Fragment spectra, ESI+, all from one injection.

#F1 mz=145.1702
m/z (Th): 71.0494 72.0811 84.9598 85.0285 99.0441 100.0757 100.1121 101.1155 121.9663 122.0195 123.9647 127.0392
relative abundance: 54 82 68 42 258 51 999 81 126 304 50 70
assignment: - [C4H10N+ loss of C4H11N] - - - - [C6H14N+ loss of C2H7N] - - - - -
Result: Likely formula C8H20N2 ([M+H]+, ion C8H21N2+). Likely class: Organonitrogen compounds. (p = 0.92). Retention time: 0.1 min.

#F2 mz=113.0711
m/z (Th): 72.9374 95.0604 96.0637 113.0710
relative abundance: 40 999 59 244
assignment: - [C5H7N2+ loss of H2O] - [C5H9N2O+ precursor]
Result: Likely formula C5H8N2O ([M+H]+, ion C5H9N2O+). Likely class: Azoles. (p = 0.96). Retention time: 0.3 min.
Structure candidates for C5H8N2O [M+H]+, most likely first: OCCc1c[nH]cn1 25%; none of these 75%

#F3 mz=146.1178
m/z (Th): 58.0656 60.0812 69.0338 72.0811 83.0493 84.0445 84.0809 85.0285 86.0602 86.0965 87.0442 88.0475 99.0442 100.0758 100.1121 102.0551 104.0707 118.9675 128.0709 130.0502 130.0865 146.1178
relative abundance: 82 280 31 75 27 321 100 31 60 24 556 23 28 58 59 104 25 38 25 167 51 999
assignment: [C3H8N+ loss of C4H8O2] [C3H10N+ loss of C4H6O2] [C4H5O+ loss of C3H11NO] [C4H10N+ loss of C3H6O2] [C5H7O+ loss of C2H9NO] [C4H6NO+ loss of C3H10O] [C5H10N+ loss of C2H6O2] - [C4H8NO+ loss of C3H8O] [C5H12N+ loss of C2H4O2] [C4H7O2+ loss of C3H9N] - - [C5H10NO+ loss of C2H6O] [C6H14N+ loss of CH2O2] [C4H8NO2+ loss of C3H8] [C4H10NO2+ loss of C3H6] - - - [C6H12NO2+ loss of CH4] [C7H16NO2+ precursor]
Result: Ion formula C7H16NO2+; adduct and structure open. (p = 1.00). Retention time: 0.3 min.

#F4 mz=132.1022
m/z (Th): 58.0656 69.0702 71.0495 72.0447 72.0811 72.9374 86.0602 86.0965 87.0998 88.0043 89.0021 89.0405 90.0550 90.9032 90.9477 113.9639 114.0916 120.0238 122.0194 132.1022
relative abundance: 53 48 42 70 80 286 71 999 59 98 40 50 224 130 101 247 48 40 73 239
assignment: [C3H8N+ loss of C3H6O2] [C5H9+ loss of CH5NO2] [C4H7O+ loss of C2H7NO] [C3H6NO+ loss of C3H8O] [C4H10N+ loss of C2H4O2] - [C4H8NO+ loss of C2H6O] [C5H12N+ loss of CH2O2] - - - - [C3H8NO2+ loss of C3H6] - - - [C6H12NO+ loss of H2O] - - [C6H14NO2+ precursor]
Result: Likely formula C6H13NO2 ([M+H]+, ion C6H14NO2+). Likely class: Carboxylic acids and derivatives. (p = 0.94). Retention time: 0.3 min.
Structure candidates for C6H13NO2 [M+H]+, most likely first: Leucine, CC(C)CC(N)C(=O)O 22%; Isoleucine, CCC(C)C(N)C(=O)O 12%; Norleucine, CCCCC(N)C(=O)O 5%; none of these 61%

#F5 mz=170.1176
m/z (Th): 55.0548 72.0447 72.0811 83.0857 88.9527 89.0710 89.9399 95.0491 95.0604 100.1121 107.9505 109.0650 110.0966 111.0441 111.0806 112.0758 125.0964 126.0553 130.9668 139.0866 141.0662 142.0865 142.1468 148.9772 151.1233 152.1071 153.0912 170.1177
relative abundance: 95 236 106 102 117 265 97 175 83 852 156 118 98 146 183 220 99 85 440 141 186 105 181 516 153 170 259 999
assignment: [C4H7+ loss of C5H9NO2] [C3H6NO+ loss of C6H10O] [C4H10N+ loss of C5H6O2] [C6H11+ loss of C3H5NO2] - - - [C6H7O+ loss of C3H9NO] - [C6H14N+ loss of C3H2O2] - [C7H9O+ loss of C2H7NO] [C7H12N+ loss of C2H4O2] [C6H7O2+ loss of C3H9N] [C7H11O+ loss of C2H5NO] [C6H10NO+ loss of C3H6O] [C8H13O+ loss of CH3NO] [C6H8NO2+ loss of C3H8] - - - [C7H12NO2+ loss of C2H4] - - - [C9H14NO+ loss of H2O] [C9H13O2+ loss of NH3] [C9H16NO2+ precursor]
Result: Ion formula C9H16NO2+; adduct and structure open. (p = 0.99). Retention time: 0.5 min.

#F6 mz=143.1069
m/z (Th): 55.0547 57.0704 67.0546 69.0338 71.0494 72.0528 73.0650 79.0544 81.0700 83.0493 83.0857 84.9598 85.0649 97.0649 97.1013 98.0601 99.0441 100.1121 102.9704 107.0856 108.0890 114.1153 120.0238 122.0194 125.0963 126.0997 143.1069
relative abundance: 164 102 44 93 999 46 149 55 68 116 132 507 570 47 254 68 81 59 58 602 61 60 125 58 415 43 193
assignment: [C4H7+ loss of C4H8O2] [C4H9+ loss of C4H6O2] [C5H7+ loss of C3H8O2] [C4H5O+ loss of C4H10O] [C4H7O+ loss of C4H8O] - [C4H9O+ loss of C4H6O] [C6H7+ loss of C2H8O2] [C6H9+ loss of C2H6O2] [C5H7O+ loss of C3H8O] [C6H11+ loss of C2H4O2] - [C5H9O+ loss of C3H6O] [C6H9O+ loss of C2H6O] [C7H13+ loss of CH2O2] - [C5H7O2+ loss of C3H8] - - [C8H11+ loss of 2 H2O] - - - - [C8H13O+ loss of H2O] - [C8H15O2+ precursor]
Result: Likely formula C8H14O2 ([M+H]+, ion C8H15O2+). (p = 0.88). Retention time: 0.9 min.

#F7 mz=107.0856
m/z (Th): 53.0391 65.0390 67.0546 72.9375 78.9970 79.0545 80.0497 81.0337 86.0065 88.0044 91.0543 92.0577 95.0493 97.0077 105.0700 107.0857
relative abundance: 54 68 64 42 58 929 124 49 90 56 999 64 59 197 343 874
assignment: [C4H5+ loss of C4H6] [C5H5+ loss of C3H6] [C5H7+ loss of C3H4] - - [C6H7+ loss of C2H4] - - - - [C7H7+ loss of CH4] - - - - [C8H11+ precursor]
Result: Ion formula C8H11+; adduct and structure open. (p = 1.00). Retention time: 0.9 min.
Structure candidates for C8H12O [M+H-H2O]+, most likely first: 2,5-dimethylcyclohexa-2,4-dien-1-ol, CC1=CC=C(C)C(O)C1 7%; 1,5-dimethylcyclohexa-2,4-dien-1-ol, CC1=CC=CC(C)(O)C1 6%; 1,4-dimethylcyclohexa-2,4-dien-1-ol, CC1=CCC(C)(O)C=C1 5%; none of these 82%

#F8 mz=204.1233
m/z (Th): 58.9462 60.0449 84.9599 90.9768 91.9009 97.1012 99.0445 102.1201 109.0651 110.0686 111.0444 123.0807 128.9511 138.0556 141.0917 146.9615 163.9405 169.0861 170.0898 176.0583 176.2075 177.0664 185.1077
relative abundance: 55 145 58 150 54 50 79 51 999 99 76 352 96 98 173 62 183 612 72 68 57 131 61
assignment: - - - - - [C7H13+ loss of C2H5NO4] [C5H7O2+ loss of C4H11NO2] - [C7H9O+ loss of C2H9NO3] - [C6H7O2+ loss of C3H11NO2] [C8H11O+ loss of CH7NO3] - - [C8H13O2+ loss of CH5NO2] - - [C9H13O3+ loss of H2O + NH3] - - - - -
Result: Likely formula C9H14O4 ([M+NH4]+, ion C9H18NO4+). (p = 0.93). Retention time: 1.6 min.
Structure candidates for C9H14O4 [M+NH4]+, most likely first: 1,1-Cyclopentanediacetic acid, O=C(O)CC1(CC(=O)O)CCCC1 35%; none of these 65%

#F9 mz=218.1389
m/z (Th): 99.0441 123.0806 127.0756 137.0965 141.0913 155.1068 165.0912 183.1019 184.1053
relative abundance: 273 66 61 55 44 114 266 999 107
assignment: [C5H7O2+ loss of C5H13NO2] [C8H11O+ loss of C2H9NO3] [C7H11O2+ loss of C3H9NO2] [C9H13O+ loss of CH7NO3] [C8H13O2+ loss of C2H7NO2] [C9H15O2+ loss of CH5NO2] [C10H13O2+ loss of 2 H2O + NH3] [C10H15O3+ loss of H2O + NH3] -
Result: Likely formula C10H16O4 ([M+NH4]+, ion C10H20NO4+). (p = 0.99). Retention time: 1.7 min.
Structure candidates for C10H16O4 [M+NH4]+, most likely first: 6,9-dioxo-decanoic acid, CC(=O)CCC(=O)CCCCC(=O)O 18%; none of these 82%

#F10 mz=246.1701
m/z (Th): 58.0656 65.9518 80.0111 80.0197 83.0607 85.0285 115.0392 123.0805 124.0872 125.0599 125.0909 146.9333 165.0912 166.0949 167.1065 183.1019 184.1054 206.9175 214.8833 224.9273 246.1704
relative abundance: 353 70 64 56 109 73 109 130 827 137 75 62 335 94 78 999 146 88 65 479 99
assignment: - - - - - [C4H5O2+ loss of C8H19NO2] [C5H7O3+ loss of C7H17NO] [C8H11O+ loss of C4H13NO3] - [C7H9O2+ loss of C5H15NO2] - - [C10H13O2+ loss of C2H11NO2] - [C10H15O2+ loss of C2H9NO2] [C10H15O3+ loss of C2H9NO] - - - - [C12H24NO4+ precursor]
Result: Ion formula C12H24NO4+; adduct and structure open. (p = 0.98). Retention time: 1.9 min.

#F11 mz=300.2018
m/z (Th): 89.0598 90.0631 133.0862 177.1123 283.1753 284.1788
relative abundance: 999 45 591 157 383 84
assignment: [C4H9O2+ (piece *CCOCCO)] - [C6H13O3+ (piece *CCOCCOCCO)] - [C12H27O7+ loss of NH3] -
Result: Best structure, with high confidence: Hexaethylene glycol, OCCOCCOCCOCCOCCOCCO (C12H26O7, [M+NH4]+). Likely class: Organooxygen compounds. (p = 0.93). Retention time: 1.9 min.
Structure candidates for C12H26O7 [M+NH4]+, most likely first: Hexaethylene glycol, OCCOCCOCCOCCOCCOCCO 93%; none of these 7%

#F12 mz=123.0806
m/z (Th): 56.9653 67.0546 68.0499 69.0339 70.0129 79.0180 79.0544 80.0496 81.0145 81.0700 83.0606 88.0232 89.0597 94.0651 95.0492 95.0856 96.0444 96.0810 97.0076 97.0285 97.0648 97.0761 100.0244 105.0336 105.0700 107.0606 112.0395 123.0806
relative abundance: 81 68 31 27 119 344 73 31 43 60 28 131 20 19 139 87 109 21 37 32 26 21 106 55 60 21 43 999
assignment: - [C5H7+ loss of C3H4O] - [C4H5O+ loss of C4H6] - [C5H3O+ loss of C3H8] [C6H7+ loss of C2H4O] - - [C6H9+ loss of C2H2O] - - - - [C6H7O+ loss of C2H4] [C7H11+ loss of CO] - - - - [C6H9O+ loss of C2H2] - - - [C8H9+ loss of H2O] - - [C8H11O+ precursor]
Result: Ion formula C8H11O+; adduct and structure open. Possibly formed in the source. (p = 0.99). Retention time: 1.9 min.

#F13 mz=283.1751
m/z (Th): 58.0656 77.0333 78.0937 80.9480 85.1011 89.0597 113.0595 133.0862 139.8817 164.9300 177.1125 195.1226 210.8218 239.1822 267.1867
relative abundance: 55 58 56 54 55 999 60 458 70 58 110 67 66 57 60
assignment: - - - - [C6H13+ loss of C6H14O7] [C4H9O2+ (piece *CCOCCO)] [C6H9O2+ loss of C6H18O5] [C6H13O3+ (piece *CCOCCOCCO)] - - [C8H17O4+ (piece *CCOCCOCCOCCO)] [C8H19O5+ (piece *OCCOCCOCCOCCO)] - - -
Result: Best structure, with high confidence: Hexaethylene glycol, OCCOCCOCCOCCOCCOCCO (C12H26O7, [M+H]+). Likely class: Organooxygen compounds. (p = 0.92). Retention time: 1.9 min.
Structure candidates for C12H26O7 [M+H]+, most likely first: Hexaethylene glycol, OCCOCCOCCOCCOCCOCCO 92%; none of these 8%

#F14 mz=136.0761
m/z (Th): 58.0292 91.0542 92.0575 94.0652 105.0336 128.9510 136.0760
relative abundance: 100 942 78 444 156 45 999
assignment: [C2H4NO+ loss of C6H6] [C7H7+ loss of CH3NO] - [C6H8N+ loss of C2H2O] [C7H5O+ loss of CH5N] - [C8H10NO+ precursor]
Result: Ion formula C8H10NO+; adduct and structure open. (p = 1.00). Retention time: 2.0 min.

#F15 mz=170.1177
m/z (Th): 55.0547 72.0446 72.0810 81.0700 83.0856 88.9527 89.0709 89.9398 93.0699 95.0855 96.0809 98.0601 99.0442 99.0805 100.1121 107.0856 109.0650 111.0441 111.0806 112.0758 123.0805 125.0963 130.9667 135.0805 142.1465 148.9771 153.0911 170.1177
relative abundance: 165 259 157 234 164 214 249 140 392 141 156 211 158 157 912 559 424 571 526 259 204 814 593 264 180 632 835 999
assignment: [C4H7+ loss of C5H9NO2] [C3H6NO+ loss of C6H10O] [C4H10N+ loss of C5H6O2] [C6H9+ loss of C3H7NO2] [C6H11+ loss of C3H5NO2] - - - [C7H9+ loss of C2H7NO2] [C7H11+ loss of C2H5NO2] [C6H10N+ loss of C3H6O2] [C5H8NO+ loss of C4H8O] [C5H7O2+ loss of C4H9N] [C6H11O+ loss of C3H5NO] [C6H14N+ loss of C3H2O2] [C8H11+ loss of CH5NO2] [C7H9O+ loss of C2H7NO] [C6H7O2+ loss of C3H9N] [C7H11O+ loss of C2H5NO] [C6H10NO+ loss of C3H6O] [C8H11O+ loss of CH5NO] [C8H13O+ loss of CH3NO] - [C9H11O+ loss of H2O + NH3] - - [C9H13O2+ loss of NH3] [C9H16NO2+ precursor]
Result: Ion formula C9H16NO2+; adduct and structure open. (p = 1.00). Retention time: 2.0 min.

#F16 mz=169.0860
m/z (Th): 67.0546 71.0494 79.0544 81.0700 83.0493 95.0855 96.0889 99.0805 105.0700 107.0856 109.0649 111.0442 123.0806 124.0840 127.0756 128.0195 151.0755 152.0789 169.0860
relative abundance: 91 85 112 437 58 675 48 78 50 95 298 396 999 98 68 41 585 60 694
assignment: [C5H7+ loss of C4H6O3] [C4H7O+ loss of C5H6O2] [C6H7+ loss of C3H6O3] [C6H9+ loss of C3H4O3] [C5H7O+ loss of C4H6O2] [C7H11+ loss of C2H2O3] - [C6H11O+ loss of C3H2O2] [C8H9+ loss of CH2O2 + H2O] [C8H11+ loss of CH2O3] [C7H9O+ loss of C2H4O2] [C6H7O2+ loss of C3H6O] [C8H11O+ loss of CH2O2] - [C7H11O2+ loss of C2H2O] - [C9H11O2+ loss of H2O] - [C9H13O3+ precursor]
Result: Ion formula C9H13O3+; adduct and structure open. (p = 1.00). Retention time: 2.1 min.

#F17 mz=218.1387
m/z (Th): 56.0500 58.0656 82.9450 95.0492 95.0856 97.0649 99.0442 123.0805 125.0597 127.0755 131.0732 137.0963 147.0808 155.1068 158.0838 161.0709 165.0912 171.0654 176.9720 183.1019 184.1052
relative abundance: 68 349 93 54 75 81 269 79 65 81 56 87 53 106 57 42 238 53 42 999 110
assignment: - - - [C6H7O+ loss of C4H13NO3] [C7H11+ loss of C3H9NO4] [C6H9O+ loss of C4H11NO3] [C5H7O2+ loss of C5H13NO2] [C8H11O+ loss of C2H9NO3] [C7H9O2+ loss of C3H11NO2] [C7H11O2+ loss of C3H9NO2] - [C9H13O+ loss of CH7NO3] [C10H11O+ loss of H9NO3] [C9H15O2+ loss of CH5NO2] - - [C10H13O2+ loss of 2 H2O + NH3] - - [C10H15O3+ loss of H2O + NH3] -
Result: Ion formula C10H20NO4+; adduct and structure open. (p = 1.00). Retention time: 2.2 min.

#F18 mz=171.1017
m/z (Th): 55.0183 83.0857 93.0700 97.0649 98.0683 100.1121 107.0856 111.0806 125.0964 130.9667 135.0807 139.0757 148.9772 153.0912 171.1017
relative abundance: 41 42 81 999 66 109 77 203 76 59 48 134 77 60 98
assignment: [C3H3O+ loss of C6H12O2] [C6H11+ loss of C3H4O3] [C7H9+ loss of C2H6O3] [C6H9O+ loss of C3H6O2] - - [C8H11+ loss of CH2O2 + H2O] [C7H11O+ loss of C2H4O2] [C8H13O+ loss of CH2O2] - [C9H11O+ loss of 2 H2O] [C8H11O2+ loss of CH4O] - [C9H13O2+ loss of H2O] [C9H15O3+ precursor]
Result: Ion formula C9H15O3+; adduct and structure open. (p = 1.00). Retention time: 2.3 min.

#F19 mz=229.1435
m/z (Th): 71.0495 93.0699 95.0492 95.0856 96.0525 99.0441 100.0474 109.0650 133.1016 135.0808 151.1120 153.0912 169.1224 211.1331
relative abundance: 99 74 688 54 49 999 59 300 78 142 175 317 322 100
assignment: [C4H7O+ loss of C8H14O3] [C7H9+ loss of C5H12O4] [C6H7O+ loss of C6H14O3] [C7H11+ loss of C5H10O4] - [C5H7O2+ loss of C7H14O2] - [C7H9O+ loss of C5H12O3] [C10H13+ loss of C2H8O4] [C9H11O+ loss of C3H10O3] [C10H15O+ loss of C2H6O3] [C9H13O2+ loss of C3H8O2] [C10H17O2+ loss of C2H4O2] [C12H19O3+ loss of H2O]
Result: Likely formula C12H20O4 ([M+H]+, ion C12H21O4+). (p = 0.96). Retention time: 2.3 min.

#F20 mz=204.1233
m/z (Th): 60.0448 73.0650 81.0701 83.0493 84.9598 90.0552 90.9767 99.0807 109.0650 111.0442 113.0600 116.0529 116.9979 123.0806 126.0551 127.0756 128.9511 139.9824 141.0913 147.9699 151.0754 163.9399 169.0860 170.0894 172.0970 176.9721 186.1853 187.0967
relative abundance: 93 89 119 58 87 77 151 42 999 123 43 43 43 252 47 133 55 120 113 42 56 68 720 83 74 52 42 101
assignment: - [C4H9O+ loss of C5H9NO3] [C6H9+ loss of C3H9NO4] [C5H7O+ loss of C4H11NO3] - - - [C6H11O+ loss of C3H7NO3] [C7H9O+ loss of C2H9NO3] [C6H7O2+ loss of C3H11NO2] [C6H9O2+ loss of C3H9NO2] - - [C8H11O+ loss of CH7NO3] - [C7H11O2+ loss of C2H7NO2] - - [C8H13O2+ loss of CH5NO2] - [C9H11O2+ loss of 2 H2O + NH3] - [C9H13O3+ loss of H2O + NH3] - [C8H14NO3+ loss of CH4O] - - [C9H15O4+ loss of NH3]
Result: Likely formula C9H14O4 ([M+NH4]+, ion C9H18NO4+). (p = 0.93). Retention time: 2.3 min.
Structure candidates for C9H14O4 [M+NH4]+, most likely first: 3-(2,2-dimethyl-5-oxooxolan-3-yl)propanoic acid, CC1(C)OC(=O)CC1CCC(=O)O 6%; 3-hydroxy-5,5-dimethyl-3-(2-oxopropyl)oxolan-2-one, CC(=O)CC1(O)CC(C)(C)OC1=O 4%; none of these 90%

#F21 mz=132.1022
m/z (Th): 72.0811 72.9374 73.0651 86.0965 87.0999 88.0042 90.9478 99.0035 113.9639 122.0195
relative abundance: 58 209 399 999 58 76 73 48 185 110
assignment: [C4H10N+ loss of C2H4O2] - [C4H9O+ loss of C2H5NO] [C5H12N+ loss of CH2O2] - - - - - -
Result: Likely formula C6H13NO2 ([M+H]+, ion C6H14NO2+). Likely class: Carboxylic acids and derivatives. (p = 0.96). Retention time: 2.3 min.
Structure candidates for C6H13NO2 [M+H]+, most likely first: Leucine, CC(C)CC(N)C(=O)O 22%; Isoleucine, CCC(C)C(N)C(=O)O 12%; Norleucine, CCCCC(N)C(=O)O 5%; none of these 61%

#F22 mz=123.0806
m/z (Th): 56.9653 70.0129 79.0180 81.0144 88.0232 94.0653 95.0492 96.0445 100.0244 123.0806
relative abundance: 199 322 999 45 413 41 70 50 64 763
assignment: - - [C5H3O+ loss of C3H8] - - - [C6H7O+ loss of C2H4] - - [C8H11O+ precursor]
Result: Likely formula C8H10O ([M+H]+, ion C8H11O+). (p = 0.98). Retention time: 2.4 min.

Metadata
Sample metadata: blank injection
Repository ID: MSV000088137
